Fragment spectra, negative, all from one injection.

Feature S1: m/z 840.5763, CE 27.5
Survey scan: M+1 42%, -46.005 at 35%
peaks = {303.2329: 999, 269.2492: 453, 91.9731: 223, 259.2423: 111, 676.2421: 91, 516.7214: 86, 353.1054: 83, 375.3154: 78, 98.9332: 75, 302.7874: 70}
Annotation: Ion formula C46H83NO10P-; adduct and structure open. Class: Glycerophospholipids. (p = 0.98). RT 572 s.
Annotated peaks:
353.1054 C20H17O6-
303.2329 C20H31O2-
269.2492 C17H33O2-
259.2423 C19H31-

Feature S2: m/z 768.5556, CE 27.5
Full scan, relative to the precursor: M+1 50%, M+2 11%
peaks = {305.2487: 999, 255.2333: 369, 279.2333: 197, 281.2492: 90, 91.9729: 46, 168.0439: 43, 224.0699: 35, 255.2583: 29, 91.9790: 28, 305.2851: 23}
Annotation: Lipid PE 38:3 (C43H80NO8P, [M-H]-); chains and positions are not fixed. (p = 0.96). RT 578 s.
Annotated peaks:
305.2487 C20H33O2-
281.2492 C18H33O2-
279.2333 C18H31O2-
255.2333 C16H31O2-
168.0439 C4H11NO4P-

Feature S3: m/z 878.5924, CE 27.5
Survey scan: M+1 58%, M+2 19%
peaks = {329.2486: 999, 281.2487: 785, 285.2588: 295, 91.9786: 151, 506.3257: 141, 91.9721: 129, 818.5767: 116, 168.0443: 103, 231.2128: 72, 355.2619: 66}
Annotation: Head-group and chain ions give phosphatidylcholine: PC 18:1_22:5, C48H84NO8P, [M+HCOO]-. Chain lengths come from the fragments; sn-positions and double-bond positions are open. RT 578 s.
Annotated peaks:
818.5767 C47H81NO8P- (C2H4O2 lost)
506.3257 C25H49NO7P-
355.2619 C17H40O5P-
329.2486 C22H33O2-
285.2588 C21H33-
281.2487 C18H33O2-
231.2128 C17H27-
168.0443 C4H11NO4P-

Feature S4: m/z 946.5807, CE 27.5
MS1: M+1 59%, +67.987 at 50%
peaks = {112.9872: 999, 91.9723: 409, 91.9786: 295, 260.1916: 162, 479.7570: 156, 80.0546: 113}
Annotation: Ion formula C50H86NNaO12P-; adduct and structure open. This ion alone may not settle the call. (p = 0.95). RT 589 s.

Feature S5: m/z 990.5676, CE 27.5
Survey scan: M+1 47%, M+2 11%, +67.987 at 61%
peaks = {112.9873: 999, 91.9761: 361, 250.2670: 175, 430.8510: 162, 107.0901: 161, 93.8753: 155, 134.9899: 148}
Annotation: Not annotated. RT 589 s.

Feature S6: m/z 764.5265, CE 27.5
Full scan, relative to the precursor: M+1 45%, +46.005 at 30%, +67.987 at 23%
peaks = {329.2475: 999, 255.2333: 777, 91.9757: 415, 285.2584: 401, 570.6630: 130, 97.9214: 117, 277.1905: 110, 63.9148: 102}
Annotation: Likely formula C43H76NO8P ([M-H]-, ion C43H75NO8P-). Class: Glycerophospholipids. (p = 0.97). RT 599 s.
Annotated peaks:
329.2475 C22H33O2-
285.2584 C21H33-
255.2333 C16H31O2-

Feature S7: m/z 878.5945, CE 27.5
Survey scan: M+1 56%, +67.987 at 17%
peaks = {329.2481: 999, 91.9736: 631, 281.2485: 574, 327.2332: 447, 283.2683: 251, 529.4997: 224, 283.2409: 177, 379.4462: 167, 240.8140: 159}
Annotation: Likely formula C48H84NO8P ([M+HCOO]-, ion C49H85NO10P-). Class: Glycerophospholipids. (p = 0.94). RT 601 s.
Annotated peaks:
529.4997 C36H65O2-
329.2481 C22H33O2-
281.2485 C18H33O2-

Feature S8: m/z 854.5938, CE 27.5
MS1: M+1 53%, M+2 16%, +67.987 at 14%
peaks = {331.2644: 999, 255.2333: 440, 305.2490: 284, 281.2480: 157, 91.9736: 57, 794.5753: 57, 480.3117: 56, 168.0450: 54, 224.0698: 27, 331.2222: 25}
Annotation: [M+HCOO]- of PC 38:4, C46H84NO8P (rule-based lipid annotation). RT 611 s.
Annotated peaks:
794.5753 C45H81NO8P- (C2H4O2 lost)
480.3117 C23H47NO7P-
331.2644 C22H35O2-
305.2490 C20H33O2-
281.2480 C18H33O2-
255.2333 C16H31O2-

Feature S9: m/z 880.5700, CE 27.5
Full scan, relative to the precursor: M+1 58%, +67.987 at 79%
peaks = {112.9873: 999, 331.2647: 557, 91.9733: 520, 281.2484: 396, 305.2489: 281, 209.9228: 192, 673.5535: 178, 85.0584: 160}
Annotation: Ion formula C46H84NNaO11P-; adduct and structure open. This ion alone may not settle the call. (p = 0.98). RT 612 s.
Annotated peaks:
112.9873 C4HO4-

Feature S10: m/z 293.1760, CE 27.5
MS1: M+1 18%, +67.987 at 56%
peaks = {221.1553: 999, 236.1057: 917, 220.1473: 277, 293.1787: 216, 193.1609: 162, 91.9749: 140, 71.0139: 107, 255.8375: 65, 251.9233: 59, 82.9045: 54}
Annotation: Likely formula C17H26O4 ([M-H]-, ion C17H25O4-). (p = 0.97). RT 615 s.
Annotated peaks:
293.1787 C17H25O4- precursor
236.1057 C13H16O4-•
221.1553 C14H21O2- (C3H4O2 lost)
220.1473 C14H20O2-•
193.1609 C13H21O-
71.0139 C3H3O2-
Structure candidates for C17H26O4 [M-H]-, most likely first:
CC(C)(C)C1=CC(O)(CCC(=O)O)C=C(C(C)(C)C)C1=O (36%)
CCOC(=O)C1=CC(O)(C(C)(C)C)C(=O)C(C(C)(C)C)=C1 (4%)
(3,5-ditert-butyl-4-hydroxyphenyl) 3-hydroxypropanoate, CC(C)(C)c1cc(OC(=O)CCO)cc(C(C)(C)C)c1O (4%)
not listed (56%)

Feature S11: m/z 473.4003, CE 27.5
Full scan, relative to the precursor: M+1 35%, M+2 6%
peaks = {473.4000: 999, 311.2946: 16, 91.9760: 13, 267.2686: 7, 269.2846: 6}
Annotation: Likely formula C31H54O3 ([M-H]-, ion C31H53O3-). Class: Fatty Acyls. (p = 0.98). RT 615 s.
Annotated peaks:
473.4000 C31H53O3- precursor
311.2946 C20H39O2-
269.2846 C18H37O-
267.2686 C18H35O-
Structure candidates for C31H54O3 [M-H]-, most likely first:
octadecyl 3-(3-tert-butyl-4-hydroxyphenyl)propanoate, CCCCCCCCCCCCCCCCCCOC(=O)CCc1ccc(O)c(C(C)(C)C)c1 (23%)
octadecyl 3-(3-butan-2-yl-4-hydroxyphenyl)propanoate, CCCCCCCCCCCCCCCCCCOC(=O)CCc1ccc(O)c(C(C)CC)c1 (9%)
octadecyl 3-(2-tert-butyl-4-hydroxyphenyl)propanoate, CCCCCCCCCCCCCCCCCCOC(=O)CCc1ccc(O)cc1C(C)(C)C (5%)
octadecyl 3-(3-butyl-4-hydroxyphenyl)propanoate, CCCCCCCCCCCCCCCCCCOC(=O)CCc1ccc(O)c(CCCC)c1 (3%)
not listed (60%)

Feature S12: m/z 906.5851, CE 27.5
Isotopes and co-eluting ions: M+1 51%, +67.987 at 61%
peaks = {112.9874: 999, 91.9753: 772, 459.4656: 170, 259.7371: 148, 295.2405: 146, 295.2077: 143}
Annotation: Ion formula C48H86NNaO11P-; adduct and structure open. This ion alone may not settle the call. (p = 0.96). RT 615 s.
Annotated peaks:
295.2077 C21H27O-
112.9874 C4HO4-

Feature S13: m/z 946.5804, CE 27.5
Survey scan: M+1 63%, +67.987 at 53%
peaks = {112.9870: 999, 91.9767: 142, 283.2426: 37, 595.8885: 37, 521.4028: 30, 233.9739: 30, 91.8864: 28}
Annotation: Ion formula C50H86NNaO12P-; adduct and structure open. This ion alone may not settle the call. (p = 0.94). RT 618 s.
Annotated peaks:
112.9870 C2H2NaO4-

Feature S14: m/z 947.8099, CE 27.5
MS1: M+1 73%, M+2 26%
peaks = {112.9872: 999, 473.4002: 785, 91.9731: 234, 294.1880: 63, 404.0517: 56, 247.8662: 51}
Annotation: Ion formula C62H107O6-; adduct and structure open. This ion alone may not settle the call. (p = 0.96). RT 618 s.
Annotated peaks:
473.4002 C31H53O3-
112.9872 C4HO4-

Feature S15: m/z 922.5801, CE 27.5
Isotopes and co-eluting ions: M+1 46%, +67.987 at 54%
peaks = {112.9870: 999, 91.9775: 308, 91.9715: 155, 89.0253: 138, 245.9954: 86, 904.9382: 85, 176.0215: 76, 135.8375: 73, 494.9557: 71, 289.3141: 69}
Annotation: Ion formula C48H86NNaO12P-; adduct and structure open. This ion alone may not settle the call. (p = 0.94). RT 618 s.
Annotated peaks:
176.0215 C5H6NO6-
112.9870 C2H2NaO4-
89.0253 C3H5O3-

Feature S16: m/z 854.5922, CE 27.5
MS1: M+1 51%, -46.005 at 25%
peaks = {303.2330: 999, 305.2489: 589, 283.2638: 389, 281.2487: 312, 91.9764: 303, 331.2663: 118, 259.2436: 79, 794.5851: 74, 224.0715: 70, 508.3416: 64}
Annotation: Ion formula C47H85NO10P-; adduct and structure open. Class: Glycerophospholipids. (p = 0.99). RT 635 s.
Annotated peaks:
508.3416 C25H51NO7P-
331.2663 C22H35O2-
305.2489 C20H33O2-
303.2330 C20H31O2-
283.2638 C18H35O2-
281.2487 C18H33O2-
259.2436 C19H31-

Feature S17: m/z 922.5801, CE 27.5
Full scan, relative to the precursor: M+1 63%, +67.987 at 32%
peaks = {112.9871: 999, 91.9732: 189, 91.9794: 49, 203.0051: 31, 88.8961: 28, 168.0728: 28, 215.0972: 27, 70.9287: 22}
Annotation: Ion formula C48H86NNaO12P-; adduct and structure open. This ion alone may not settle the call. (p = 0.90). RT 645 s.

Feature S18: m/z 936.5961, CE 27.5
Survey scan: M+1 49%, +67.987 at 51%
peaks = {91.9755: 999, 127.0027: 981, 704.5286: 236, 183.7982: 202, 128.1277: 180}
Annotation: Ion formula C49H88NNaO12P-; adduct and structure open. This ion alone may not settle the call. (p = 0.91). RT 659 s.
Annotated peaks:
127.0027 C3H4NaO4-

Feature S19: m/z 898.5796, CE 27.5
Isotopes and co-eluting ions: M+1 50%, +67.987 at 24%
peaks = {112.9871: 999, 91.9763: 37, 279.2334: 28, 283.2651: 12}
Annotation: Ion formula C46H86NNaO12P-; adduct and structure open. This ion alone may not settle the call. (p = 0.93). RT 667 s.

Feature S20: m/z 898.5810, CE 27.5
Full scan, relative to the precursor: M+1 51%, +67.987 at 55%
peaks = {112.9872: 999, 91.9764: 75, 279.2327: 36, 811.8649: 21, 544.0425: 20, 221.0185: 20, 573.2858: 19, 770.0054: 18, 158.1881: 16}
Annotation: Not annotated. RT 688 s.

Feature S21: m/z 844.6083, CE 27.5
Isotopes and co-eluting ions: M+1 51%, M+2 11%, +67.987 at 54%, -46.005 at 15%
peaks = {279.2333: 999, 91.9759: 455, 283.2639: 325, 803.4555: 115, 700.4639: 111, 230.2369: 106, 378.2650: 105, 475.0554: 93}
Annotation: Ion formula C46H87NO10P-; adduct and structure open. Class: Glycerophospholipids. (p = 1.00). RT 688 s.
Annotated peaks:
378.2650 C22H36NO4-
283.2639 C18H35O2-
279.2333 C18H31O2-

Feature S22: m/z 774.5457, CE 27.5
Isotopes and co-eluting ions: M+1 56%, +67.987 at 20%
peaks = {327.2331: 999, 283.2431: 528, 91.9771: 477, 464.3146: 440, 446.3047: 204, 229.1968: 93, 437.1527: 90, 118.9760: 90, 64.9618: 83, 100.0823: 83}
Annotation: Ion formula C45H77NO7P-; adduct and structure open. Class: Glycerophospholipids. (p = 1.00). RT 710 s.
Annotated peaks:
464.3146 C23H47NO6P-
446.3047 C23H45NO5P-
283.2431 C21H31-
229.1968 C17H25-

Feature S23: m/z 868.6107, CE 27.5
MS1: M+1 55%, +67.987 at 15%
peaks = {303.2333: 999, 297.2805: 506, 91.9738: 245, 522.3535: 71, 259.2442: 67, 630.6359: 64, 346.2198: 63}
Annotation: Likely formula C47H86NO8P ([M+HCOO]-, ion C48H87NO10P-). Class: Glycerophospholipids. (p = 0.97). RT 721 s.
Annotated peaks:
346.2198 C24H28NO-
303.2333 C20H31O2-
297.2805 C19H37O2-
259.2442 C19H31-

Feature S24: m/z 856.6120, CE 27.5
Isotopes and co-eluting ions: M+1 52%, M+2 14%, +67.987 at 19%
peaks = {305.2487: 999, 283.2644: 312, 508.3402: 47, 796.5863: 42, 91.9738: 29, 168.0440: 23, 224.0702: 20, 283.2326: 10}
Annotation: Likely formula C46H86NO8P ([M+HCOO]-, ion C47H87NO10P-). Class: Glycerophospholipids. (p = 1.00). RT 726 s.
Annotated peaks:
796.5863 C45H83NO8P- (C2H4O2 lost)
508.3402 C25H51NO7P-
305.2487 C20H33O2-
283.2644 C18H35O2-

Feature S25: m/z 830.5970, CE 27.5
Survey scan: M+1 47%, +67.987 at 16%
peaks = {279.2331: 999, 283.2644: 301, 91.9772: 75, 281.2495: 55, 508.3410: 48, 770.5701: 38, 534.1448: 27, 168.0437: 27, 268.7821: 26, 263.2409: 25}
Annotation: Likely formula C44H84NO8P ([M+HCOO]-, ion C45H85NO10P-). Class: Glycerophospholipids. (p = 0.97). RT 731 s.
Annotated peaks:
508.3410 C25H51NO7P-
283.2644 C18H35O2-
281.2495 C18H33O2-
279.2331 C18H31O2-

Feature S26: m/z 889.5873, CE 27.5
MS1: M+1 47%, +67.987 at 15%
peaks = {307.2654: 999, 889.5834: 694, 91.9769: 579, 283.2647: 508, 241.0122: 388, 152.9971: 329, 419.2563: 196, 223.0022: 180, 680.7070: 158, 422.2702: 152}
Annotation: Likely formula C47H87O13P ([M-H]-, ion C47H86O13P-). Class: Glycerophospholipids. (p = 0.96). RT 731 s.
Annotated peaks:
889.5834 C47H86O13P- precursor
422.2702 C24H38O6-•
419.2563 C21H40O6P-
307.2654 C20H35O2-
283.2647 C18H35O2-
241.0122 C6H10O8P-
223.0022 C6H8O7P-
152.9971 C3H6O5P-

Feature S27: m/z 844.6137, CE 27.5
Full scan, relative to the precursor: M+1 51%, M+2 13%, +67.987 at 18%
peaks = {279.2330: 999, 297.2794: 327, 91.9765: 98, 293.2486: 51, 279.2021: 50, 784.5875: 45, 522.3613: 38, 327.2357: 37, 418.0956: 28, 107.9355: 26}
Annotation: Likely formula C45H86NO8P ([M+HCOO]-, ion C46H87NO10P-). Class: Glycerophospholipids. (p = 0.96). RT 739 s.
Annotated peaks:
784.5875 C44H83NO8P- (C2H4O2 lost)
297.2794 C19H37O2-
293.2486 C19H33O2-
279.2330 C18H31O2-

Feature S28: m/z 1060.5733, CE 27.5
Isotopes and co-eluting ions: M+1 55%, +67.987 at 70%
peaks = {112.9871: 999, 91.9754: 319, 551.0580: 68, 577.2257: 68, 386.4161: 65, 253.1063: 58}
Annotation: Unassigned. RT 748 s.

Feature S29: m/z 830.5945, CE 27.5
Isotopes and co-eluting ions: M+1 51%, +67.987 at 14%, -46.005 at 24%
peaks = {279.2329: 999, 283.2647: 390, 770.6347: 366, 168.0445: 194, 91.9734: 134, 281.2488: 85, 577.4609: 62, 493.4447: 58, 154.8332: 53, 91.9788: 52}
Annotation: Ion formula C45H85NO10P-; adduct and structure open. Class: Glycerophospholipids. (p = 0.98). RT 752 s.
Annotated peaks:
577.4609 C32H66O6P-
283.2647 C18H35O2-
281.2488 C18H33O2-
279.2329 C18H31O2-
168.0445 C4H11NO4P-

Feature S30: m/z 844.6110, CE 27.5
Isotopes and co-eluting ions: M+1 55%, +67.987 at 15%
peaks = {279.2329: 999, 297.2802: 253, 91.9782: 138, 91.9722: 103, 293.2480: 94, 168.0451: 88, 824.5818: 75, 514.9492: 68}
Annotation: Likely formula C45H86NO8P ([M+HCOO]-, ion C46H87NO10P-). Class: Glycerophospholipids. (p = 0.94). RT 763 s.
Annotated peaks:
297.2802 C19H37O2-
293.2480 C19H33O2-
279.2329 C18H31O2-
168.0451 C11H6NO-

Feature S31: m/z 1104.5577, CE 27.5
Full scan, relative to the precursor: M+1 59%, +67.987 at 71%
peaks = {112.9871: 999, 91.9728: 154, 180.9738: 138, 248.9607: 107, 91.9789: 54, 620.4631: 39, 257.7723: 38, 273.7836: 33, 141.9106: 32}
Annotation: Not annotated. RT 770 s.

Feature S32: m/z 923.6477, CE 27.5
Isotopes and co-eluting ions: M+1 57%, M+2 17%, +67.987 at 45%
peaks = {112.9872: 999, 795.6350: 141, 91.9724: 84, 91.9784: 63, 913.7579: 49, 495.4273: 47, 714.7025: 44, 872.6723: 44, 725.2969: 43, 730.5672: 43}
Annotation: Ion formula C49H93N2NaO10P-; adduct and structure open. This ion alone may not settle the call. (p = 0.96). RT 779 s.

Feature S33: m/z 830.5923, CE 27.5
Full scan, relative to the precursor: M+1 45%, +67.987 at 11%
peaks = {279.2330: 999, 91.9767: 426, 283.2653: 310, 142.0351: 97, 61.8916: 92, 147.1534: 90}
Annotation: Ion formula C45H85NO10P-; adduct and structure open. Class: Glycerophospholipids. (p = 0.98). RT 779 s.
Annotated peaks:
283.2653 C18H35O2-
279.2330 C18H31O2-
142.0351 C2H8NO6-

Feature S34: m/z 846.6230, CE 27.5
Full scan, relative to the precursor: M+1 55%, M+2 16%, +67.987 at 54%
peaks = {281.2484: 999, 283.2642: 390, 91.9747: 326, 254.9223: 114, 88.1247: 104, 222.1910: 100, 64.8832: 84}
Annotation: Ion formula C46H89NO10P-; adduct and structure open. Class: Glycerophospholipids. (p = 0.98). RT 786 s.
Annotated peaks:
283.2642 C18H35O2-
281.2484 C18H33O2-

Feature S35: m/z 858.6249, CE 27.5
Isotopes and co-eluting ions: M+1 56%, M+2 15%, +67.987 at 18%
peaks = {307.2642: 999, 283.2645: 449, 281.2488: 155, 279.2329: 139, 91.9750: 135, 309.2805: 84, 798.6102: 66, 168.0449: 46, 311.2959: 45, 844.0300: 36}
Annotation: Head-group and chain ions give phosphatidylcholine: PC 18:0_20:2, C46H88NO8P, [M+HCOO]-. Chain lengths come from the fragments; sn-positions and double-bond positions are open. RT 791 s.
Annotated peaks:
311.2959 C20H39O2-
309.2805 C20H37O2-
307.2642 C20H35O2-
283.2645 C18H35O2-
281.2488 C18H33O2-
279.2329 C18H31O2-

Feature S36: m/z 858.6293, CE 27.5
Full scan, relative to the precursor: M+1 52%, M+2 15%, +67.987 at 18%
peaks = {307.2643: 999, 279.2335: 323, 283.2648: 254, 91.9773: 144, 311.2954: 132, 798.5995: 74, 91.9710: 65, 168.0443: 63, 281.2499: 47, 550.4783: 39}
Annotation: Lipid PC 38:2 (C46H88NO8P, [M+HCOO]-); chains and positions are not fixed. (p = 0.95). RT 812 s.
Annotated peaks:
798.5995 C45H85NO8P- (C2H4O2 lost)
311.2954 C20H39O2-
307.2643 C20H35O2-
283.2648 C18H35O2-
281.2499 C18H33O2-
279.2335 C18H31O2-
168.0443 C4H11NO4P-

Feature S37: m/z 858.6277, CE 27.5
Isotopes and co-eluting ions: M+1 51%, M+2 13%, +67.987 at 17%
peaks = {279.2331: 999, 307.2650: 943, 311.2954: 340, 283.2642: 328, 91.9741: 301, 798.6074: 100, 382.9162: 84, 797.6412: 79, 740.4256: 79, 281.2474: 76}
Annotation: Lipid PC 38:2 (C46H88NO8P, [M+HCOO]-); chains and positions are not fixed. (p = 0.94). RT 834 s.
Annotated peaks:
798.6074 C45H85NO8P- (C2H4O2 lost)
311.2954 C20H39O2-
307.2650 C20H35O2-
283.2642 C18H35O2-
281.2474 C18H33O2-
279.2331 C18H31O2-

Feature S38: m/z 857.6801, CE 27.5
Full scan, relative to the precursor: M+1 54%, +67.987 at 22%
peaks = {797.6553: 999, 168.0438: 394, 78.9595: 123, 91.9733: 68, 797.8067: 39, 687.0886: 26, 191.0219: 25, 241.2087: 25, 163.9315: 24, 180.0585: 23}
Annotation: Lipid SM 42:2;O2 (C47H93N2O6P, [M+HCOO]-); chains and positions are not fixed. (p = 0.98). RT 882 s.
Annotated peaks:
797.6553 C46H90N2O6P- (C2H4O2 lost)
168.0438 C4H11NO4P-
78.9595 O3P-

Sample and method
Instrument: Thermo Q Exactive Orbitrap
Run type: pooled QC
Sample: material: Blood (plasma); chromatography: Reversed phase; Thermo Acclaim C30 (150 x 2.1mm,3um)
Project: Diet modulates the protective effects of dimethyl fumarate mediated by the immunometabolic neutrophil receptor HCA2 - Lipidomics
